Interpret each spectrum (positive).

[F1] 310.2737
<10% at m/z 245.2245 [C18H29+ (CH7NO2 lost)] 98.0651 123.1156 [C9H15+ (C10H21NO2 lost)] 147.0314 153.1275 [C10H17O+ (C9H19NO lost)] 256.0812 275.2359 [C19H31O+ (H2O + NH3 lost)] 262.2467 79.0529 105.0664 107.0847 [C8H11+] 147.1142 112.0395 [C5H6NO2+ (C14H30 lost)] 179.1445.
10-40% at m/z 293.2672 81.0715 274.2464 179.1780 [C13H23+ (C6H13NO2 lost)] 274.0917 215.0203.
>40% at m/z 292.2621 [C19H34NO+ (H2O lost)] 310.2740 [C19H36NO2+ precursor].
Result: Ion formula C19H36NO2+; adduct and structure open. Estimated probability 0.99. Retention time: 393 s.

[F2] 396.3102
<10% at m/z 201.1650 379.2856 307.2416 [C23H31+ (H11NO4 lost)] 135.1182 247.1684 325.2540 121.1003 [C9H13+] 215.1745 109.0998 356.7671 173.1316 [C13H17+] 147.1152 203.1829 181.1237 328.1877 301.0449 83.0906.
10-40% at m/z 344.2639 396.3128 [C23H42NO4+ precursor] 362.2748.
>40% at m/z 343.2616 [C23H35O2+ (2 H2O + NH3 lost)] 361.2713 [C23H37O3+ (H2O + NH3 lost)].
Result: Ion formula C23H42NO4+; adduct and structure open. Estimated probability 1.00. Retention time: 371 s.
Candidates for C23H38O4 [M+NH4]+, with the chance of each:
  CC(C(O)CO)C1CCC2C3CC(=O)C4CC(O)CCC4(C)C3CCC12C, p=0.10
  something else, p=0.90

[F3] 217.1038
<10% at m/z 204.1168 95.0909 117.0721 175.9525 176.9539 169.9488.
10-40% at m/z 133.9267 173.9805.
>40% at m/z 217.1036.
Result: No annotation. Retention time: 383 s.

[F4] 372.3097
<10% at m/z 211.2052 [C14H27O+ (C7H15NO3 lost)] 313.2295 323.1240 251.1653 309.0623 86.0299 123.0796 [C8H11O+] 81.0697 [C6H9+] 370.2494 310.2918 215.1400 269.2617 354.2704 173.0808 [C8H13O4+ (C13H29N lost)] 268.2194 137.1320 [C10H17+] 282.1340 341.7248 198.1363 279.1894.
10-40% at m/z 85.0280 [C4H5O2+].
>40% at m/z 372.3088 [C21H42NO4+ precursor].
Result: Ion formula C21H42NO4+; adduct and structure open. Estimated probability 0.99. Retention time: 422 s.

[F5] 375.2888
<10% at m/z 263.2022 355.2928 247.1697 201.1675 373.2728 308.2631 237.1804 215.1808 229.1904 207.1325 356.3059 203.1766 181.1198 204.1845 219.1738 [C15H23O+ (C9H16O2 lost)].
10-40% at m/z 358.2813 161.1302 375.2867 [C24H39O3+ precursor] 339.2644 355.2637 149.1292.
>40% at m/z 357.2782 [C24H37O2+ (H2O lost)].
Result: Ion formula C24H39O3+; adduct and structure open. Estimated probability 1.00. Retention time: 356 s.

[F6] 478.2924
<10% at m/z 306.2849 184.0739 307.2809 319.2543 151.1479 [C11H19+] 339.2800 461.2942 216.0612 173.0190 285.2390 157.0175 296.1623 [C12H27NO5P+ (C11H18O2 lost)] 81.0688 142.0257 475.2874 123.1187 252.2695 439.3266.
10-40% at m/z 338.2759 460.2831.
>40% at m/z 337.2731 [C21H37O3+ (C2H8NO4P lost)] 478.2932 [C23H45NO7P+ precursor].
Result: Ion formula C23H45NO7P+; adduct and structure open. Estimated probability 0.99. Retention time: 431 s.

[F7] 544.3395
<10% at m/z 104.1070 [C5H14NO+] 507.4911 185.0766 498.4913 507.9991.
10-40% at m/z 124.9986 [C2H6O4P+].
>40% at m/z 184.0732 [C5H15NO4P+] 544.3392 [C28H51NO7P+ precursor].
Result: lysophosphatidylcholine; LPC 20:4; C28H50NO7P; [M+H]+. The chain is known only by its carbons and double bonds. Retention time: 427 s.

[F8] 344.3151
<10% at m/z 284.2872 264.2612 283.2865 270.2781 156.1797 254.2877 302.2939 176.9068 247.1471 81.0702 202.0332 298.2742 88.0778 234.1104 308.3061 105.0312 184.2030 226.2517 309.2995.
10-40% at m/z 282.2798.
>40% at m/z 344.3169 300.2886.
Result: No annotation. Retention time: 438 s.

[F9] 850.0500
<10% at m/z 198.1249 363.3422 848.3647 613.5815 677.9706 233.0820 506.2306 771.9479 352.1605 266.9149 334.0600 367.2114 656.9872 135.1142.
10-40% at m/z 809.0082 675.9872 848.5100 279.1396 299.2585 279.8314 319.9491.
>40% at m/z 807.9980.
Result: No annotation. Retention time: 417 s.

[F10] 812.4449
<10% at m/z 339.0632 192.1858 206.1981 159.0297 738.8282 217.1948 [C16H25+] 203.0151 217.0279.
10-40% at m/z 812.4503 361.0357 440.3604 201.1635 [C15H21+] 247.1709 191.1788 [C14H23+] 261.1842 [C17H25O2+] 149.1304 441.3639 203.1814 189.1652 810.4232.
>40% at m/z 439.3559 [C30H47O2+] 205.1952 [C15H25+].
Result: Ion formula C41H66NO15+; adduct and structure open. Likely class: Prenol lipids. Estimated probability 0.92. Retention time: 409 s.

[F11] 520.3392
<10% at m/z 502.3283 [C26H49NO6P+ (H2O lost)] 517.2982 258.1087 [C8H21NO6P+] 507.4979 86.0957 [C5H12N+] 337.2738 [C21H37O3+ (C5H14NO4P lost)] 125.0020 185.0774 123.1159.
10-40% at m/z 104.1062 [C5H14NO+].
>40% at m/z 520.3393 [C26H51NO7P+ precursor] 184.0723 [C5H15NO4P+].
Result: Fragments are those of a lysophosphatidylcholine. Mass fits LPC 18:2, C26H50NO7P, as [M+H]+. Retention time: 434 s.

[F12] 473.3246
<10% at m/z 219.1393 247.1288 185.1324 [C14H17+] 189.1629 [C14H21+] 135.1158 [C10H15+] 409.3074 [C28H41O2+ (CH2O2 + H2O lost)] 427.3151 173.1342 243.1397 215.1440 231.1387 457.3134 123.1173 [C9H15+].
10-40% at m/z 456.3192 149.1329 [C11H17+] 178.1676 203.1794 [C15H23+] 229.1213 [C15H17O2+] 233.1531 [C15H21O2+] 183.1133.
>40% at m/z 455.3160 [C29H43O4+ (H2O lost)] 177.1624 [C13H21+].
Result: Ion C29H45O5+, likely [M+H]+ of C29H44O5; structure open. Estimated probability 0.93. Retention time: 401 s.

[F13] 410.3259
<10% at m/z 375.2884 [C24H39O3+ (H2O + NH3 lost)] 175.1479 [C13H19+] 247.1687 243.2097 135.1172 [C10H15+] 339.2657 [C24H35O+ (H9NO3 lost)] 161.1325 [C12H17+] 215.1780 [C16H23+ (C8H21NO4 lost)] 121.1015 [C9H13+] 301.2144 187.1476 [C14H19+] 376.2950 221.1532 [C14H21O2+ (C10H23NO2 lost)] 261.1868 147.1167 355.2633 149.1327 181.1234 195.1398.
10-40% at m/z 358.2809 410.3268 [C24H44NO4+ precursor].
>40% at m/z 357.2781 [C24H37O2+ (2 H2O + NH3 lost)].
Result: [M+NH4]+ of C24H40O4: ChenoDeoxyCholic acid, CC(CCC(=O)O)C1CCC2C3C(O)CC4CC(O)CCC4(C)C3CCC12C, or an isomer much like it. Estimated probability 0.92. Retention time: 404 s.
Candidates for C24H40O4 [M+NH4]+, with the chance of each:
  Deoxycholic acid, CC(CCC(=O)O)C1CCC2C3CCC4CC(O)CCC4(C)C3CC(O)C12C, p=0.30
  ChenoDeoxyCholic acid, CC(CCC(=O)O)C1CCC2C3C(O)CC4CC(O)CCC4(C)C3CCC12C, p=0.11
  Hyodeoxycholic acid, CC(CCC(=O)O)C1CCC2C3CC(O)C4CC(O)CCC4(C)C3CCC12C, p=0.09
  11beta,12beta-Dihydroxy-5beta-cholan-24-oic Acid, CC(CCC(=O)O)C1CCC2C3CCC4CCCCC4(C)C3C(O)C(O)C12C, p=0.05
  CC(CCC(=O)O)C1CCC2C3CCC4CC(O)CCC4(C)C3C(O)CC12C, p=0.05
  something else, p=0.40

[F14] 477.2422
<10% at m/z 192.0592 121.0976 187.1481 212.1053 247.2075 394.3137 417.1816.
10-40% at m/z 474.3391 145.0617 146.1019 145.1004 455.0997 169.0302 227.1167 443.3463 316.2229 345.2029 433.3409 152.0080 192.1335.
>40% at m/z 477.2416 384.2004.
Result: Not annotated. Retention time: 358 s.

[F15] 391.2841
<10% at m/z 199.1484 [C15H19+ (C9H20O4 lost)] 310.2589 201.1625 [C15H21+ (C9H18O4 lost)] 213.1628 [C16H21+ (C8H18O4 lost)] 215.1789 [C16H23+ (C8H16O4 lost)] 149.1314 [C11H17+] 319.2419 [C24H31+ (H8O4 lost)] 161.1299 338.2560 159.1142 245.1527 [C16H21O2+ (C8H18O2 lost)] 147.1170 227.1818 171.1170.
10-40% at m/z 391.2838 [C24H39O4+ precursor] 374.2776 337.2513 [C24H33O+ (3 H2O lost)] 145.1009 [C11H13+] 356.2664.
>40% at m/z 373.2736 [C24H37O3+ (H2O lost)] 355.2625 [C24H35O2+ (2 H2O lost)] 309.2575 [C23H33+ (CH6O4 lost)].
Result: [M+H]+ of C24H38O4. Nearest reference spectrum 12-Ketolithocholic acid, CC(CCC(=O)O)C1CCC2C3CCC4CC(O)CCC4(C)C3CC(=O)C12C; the fit is partial, so an isomer is as likely. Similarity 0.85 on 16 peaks. Retention time: 374 s.

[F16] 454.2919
<10% at m/z 283.2867 410.2995 [C20H45NO5P+ (CO2 lost)] 312.2641 123.1177 434.2712 411.3035 436.2827.
10-40% at m/z 282.2776 [C18H36NO+ (C3H9O6P lost)] 311.2569 [C19H35O3+ (C2H10NO4P lost)] 314.2759 452.2758.
>40% at m/z 313.2729 [C19H37O3+ (C2H8NO4P lost)].
Result: LPE 16:0, C21H44NO7P, [M+H]+; lysophosphatidylethanolamine by its class-specific fragments. Branching and the place of the chain on the backbone are not determined. Retention time: 438 s.

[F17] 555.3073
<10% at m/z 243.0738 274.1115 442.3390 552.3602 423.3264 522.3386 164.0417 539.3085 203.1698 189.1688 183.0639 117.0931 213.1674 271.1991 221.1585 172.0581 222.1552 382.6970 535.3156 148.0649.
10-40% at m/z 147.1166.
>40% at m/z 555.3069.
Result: No confident match or formula. Retention time: 339 s.

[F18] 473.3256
<10% at m/z 427.3151 192.1444 245.1626 437.3083 109.0994 93.0693 [C7H9+] 337.2060.
10-40% at m/z 456.3148 121.1010 [C9H13+] 471.3335 135.1179 409.3137 233.1557 203.1805 455.2518 173.1351 201.1263 [C14H17O+] 457.3218 80.9496.
>40% at m/z 455.3132 [C29H43O4+ (H2O lost)] 177.1630 [C13H21+] 473.3257 [C29H45O5+ precursor].
Result: Ion formula C29H45O5+; adduct and structure open. Estimated probability 0.98. Retention time: 360 s.

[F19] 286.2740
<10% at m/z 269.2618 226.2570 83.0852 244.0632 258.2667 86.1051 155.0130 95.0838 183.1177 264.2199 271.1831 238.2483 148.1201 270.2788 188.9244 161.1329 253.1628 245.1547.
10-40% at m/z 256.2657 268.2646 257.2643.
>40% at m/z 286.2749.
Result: Unassigned. Retention time: 407 s.

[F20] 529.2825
<10% at m/z 183.1153 [C14H15+] 409.2624 [C20H41O6S+ (C7H4O2 lost)] 495.2635 85.0677 133.1025 412.1964 163.0445 359.2946 [C24H39O2+ (C3H6O6S lost)] 447.2688 159.1080.
10-40% at m/z 414.3077 213.1570 396.2991 187.1458 271.2091 [C16H31OS+] 511.2796 289.2189 [C16H33O2S+] 324.1208 [C16H20O7+•] 127.0780 395.2933.
>40% at m/z 413.3060 [C24H45O3S+ (C3O5 lost)] 529.2865 [C27H45O8S+ precursor].
Result: Ion formula C27H45O8S+; adduct and structure open. Likely class: Steroids and steroid derivatives. Estimated probability 0.95. Retention time: 347 s.

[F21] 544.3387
<10% at m/z 124.9981 486.2970 [C25H45NO6P+ (C3H6O lost)] 526.3238 541.8043 504.3004 190.9987 375.2753 149.1310 [C11H17+] 299.2793 300.2562 242.1518 268.1367 400.1569.
10-40% at m/z 104.1064 [C5H14NO+] 86.0962 [C5H12N+] 507.4965 438.0413 498.4906 498.7038 185.0777.
>40% at m/z 184.0727 [C5H15NO4P+] 544.3359 [C28H51NO7P+ precursor].
Result: lysophosphatidylcholine; LPC 20:4; C28H50NO7P; [M+H]+. Retention time: 435 s.

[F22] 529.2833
<10% at m/z 396.2960 287.2003 [C19H27O2+] 529.2849 [C27H45O8S+ precursor] 169.1005 [C13H13+] 283.1996 289.2164 [C19H29O2+] 229.1589 [C16H21O+] 510.2887 213.1626 [C16H21+] 412.2903 253.1912 271.1227 297.1284 390.1002 209.1191 [C9H21O3S+] 377.2819 475.3051 117.0916.
10-40% at m/z 414.3046 395.2948 [C24H43O2S+ (C3H2O6 lost)] 431.3214.
>40% at m/z 413.3062 [C24H45O3S+ (C3O5 lost)].
Result: Ion formula C27H45O8S+; adduct and structure open. Likely class: Steroids and steroid derivatives. Estimated probability 0.97. Retention time: 346 s.

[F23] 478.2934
<10% at m/z 123.1179 306.2780 [C20H36NO+ (C3H9O6P lost)] 413.3269 249.2039 [C13H29O4+] 104.1075 [C5H14NO+] 147.1175 475.3086 390.0350 203.0809 97.0986 150.0939 305.7784 337.2290 127.1089 440.3424 123.0742 135.1209.
10-40% at m/z 338.2758 478.2940 [C23H45NO7P+ precursor] 184.0740 149.0929.
>40% at m/z 337.2741 [C21H37O3+ (C2H8NO4P lost)].
Result: Ion formula C23H45NO7P+; adduct and structure open. Estimated probability 0.96. Retention time: 423 s.

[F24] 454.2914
<10% at m/z 454.2857 [C21H45NO7P+ precursor] 311.2673 280.2562 452.2975 216.0678 303.2384 421.3199.
10-40% at m/z 282.2786 [C18H36NO+ (C3H9O6P lost)] 314.2779.
>40% at m/z 313.2730 [C19H37O3+ (C2H8NO4P lost)].
Result: Fragments are those of a lysophosphatidylethanolamine. Mass fits LPE 16:0, C21H44NO7P, as [M+H]+. Retention time: 436 s.

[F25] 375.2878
<10% at m/z 161.1299 195.1394 215.1819 175.1443 121.1006 [C9H13+] 356.2477 107.0854 [C8H11+] 203.1743 109.1014 [C8H13+] 163.1110 [C11H15O+] 179.1100 248.1673 83.0870 147.1140 247.1684 [C16H23O2+ (C8H16O lost)] 355.2631 333.6640 135.0863 331.1458.
10-40% at m/z 358.2843 [C24H38O2+•] 135.1147.
>40% at m/z 357.2777 [C24H37O2+ (H2O lost)].
Result: Ion formula C24H39O3+; adduct and structure open. Estimated probability 1.00. Retention time: 351 s.

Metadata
Source: Mus musculus
MS platform: maXis
Study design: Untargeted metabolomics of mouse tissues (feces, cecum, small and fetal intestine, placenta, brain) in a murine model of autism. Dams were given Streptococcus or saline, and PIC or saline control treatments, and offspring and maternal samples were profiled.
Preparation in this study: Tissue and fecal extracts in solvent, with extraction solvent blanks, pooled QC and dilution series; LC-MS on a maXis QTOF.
Study: CalTech murine model autism study
MassIVE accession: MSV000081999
